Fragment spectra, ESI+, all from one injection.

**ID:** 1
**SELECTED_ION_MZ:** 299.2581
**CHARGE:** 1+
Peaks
[299.2579, 100] <C18H35O3+ precursor>
[99.0809, 22] <C6H11O+>
[95.0860, 15] <C7H11+>
[81.0705, 13] <C6H9+>
[109.1016, 13] <C8H13+>
[71.0863, 12] <C5H11+>
[83.0862, 11] <C6H11+>
[257.1537, 11]
[211.0577, 10]
[69.0707, 9] <C5H9+>
[57.0708, 9] <C4H9+>
[97.1017, 9] <C7H13+>
[271.0788, 9]
[281.1899, 8]
[85.1018, 8] <C6H13+>
[123.1171, 8] <C9H15+>
[111.1172, 7] <C8H15+>
[249.1850, 7]
[147.0805, 6]
[243.2320, 6] <C15H31O2+ (C3H4O lost)>
[129.0548, 6] <C6H9O3+>
[137.1327, 6] <C10H17+>
[271.0602, 5]
[239.1431, 5]
[137.0962, 5] <C9H13O+>
[253.1951, 5]
[113.9641, 4]
[147.0652, 4]
//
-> Ion formula C18H35O3+; adduct and structure open. Estimated probability 0.99. tR 47.4 min.

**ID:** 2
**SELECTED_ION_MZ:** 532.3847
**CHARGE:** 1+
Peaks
[133.0860, 100]
[89.0603, 83]
[277.2162, 65] <C18H29O2+>
[403.2326, 42] <C20H35O8+>
[165.0911, 36] <C10H13O2+>
[177.1122, 35]
[209.1173, 25] <C12H17O3+>
[233.1900, 22] <C16H25O+>
[121.0650, 19] <C8H9O+>
[515.3582, 19] <C28H51O8+ (NH3 lost)>
[321.2424, 18]
[57.0707, 14] <C4H9+>
[87.0447, 11] <C4H7O2+>
[315.1804, 8] <C16H27O6+>
[259.2057, 7] <C18H27O+>
[147.0805, 6] <C10H11O+>
[191.1067, 5] <C12H15O2+>
[131.0704, 5] <C6H11O3+>
[221.1384, 5]
[359.2062, 5] <C18H31O7+>
[167.1066, 4] <C10H15O2+>
[303.2320, 4]
[278.2197, 3]
[211.1330, 3]
[235.1328, 3]
[532.3849, 2] <C28H54NO8+ precursor>
[253.1436, 2]
[271.1537, 2]
//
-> Ion formula C28H54NO8+; adduct and structure open. Estimated probability 1.00. tR 47.5 min.

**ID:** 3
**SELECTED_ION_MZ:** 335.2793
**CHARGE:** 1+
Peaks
[89.0603, 100]
[133.0860, 48]
[195.1228, 30] <C8H19O5+>
[85.1018, 26] <C6H13+>
[71.0863, 19] <C5H11+>
[57.0707, 11] <C4H9+>
[107.0706, 9] <C4H11O3+>
[317.2114, 9]
[59.0612, 9]
[151.0965, 9] <C6H15O4+>
[177.1122, 8]
[301.2162, 8]
[83.0862, 5] <C6H11+>
[149.0234, 4]
[335.2786, 4] <C18H39O5+ precursor>
[206.1276, 4]
[293.2086, 4]
[299.2215, 3]
[69.0706, 3]
[319.0787, 3]
[73.0656, 3]
[283.2055, 3]
[316.1984, 3]
[95.0860, 2]
[299.2009, 2]
[185.0709, 2]
//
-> Likely formula C18H38O5 ([M+H]+, ion C18H39O5+). Estimated probability 0.95. tR 47.3 min.
Ranked candidates for C18H38O5 [M+H]+: 2-[2-[2-(2-decoxyethoxy)ethoxy]ethoxy]ethanol, CCCCCCCCCCOCCOCCOCCOCCO, p=30%; 2-[2-[2-[2-(3-methylnonoxy)ethoxy]ethoxy]ethoxy]ethanol, CCCCCCC(C)CCOCCOCCOCCOCCO, p=7%; 2-[2-[2-[2-(8-methylnonoxy)ethoxy]ethoxy]ethoxy]ethanol, CC(C)CCCCCCCOCCOCCOCCOCCO, p=6%; 2-[2-[2-[2-(7-methylnonoxy)ethoxy]ethoxy]ethoxy]ethanol, CCC(C)CCCCCCOCCOCCOCCOCCO, p=3%; other, p=54%

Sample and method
Sample origin: Aspergillus nidulans
Acquired on: Q Exactive
Preparation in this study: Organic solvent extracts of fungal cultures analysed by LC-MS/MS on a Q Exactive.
Extract: organic solvent extract
Strain: FGSC A4
Genotype: wild type
Project: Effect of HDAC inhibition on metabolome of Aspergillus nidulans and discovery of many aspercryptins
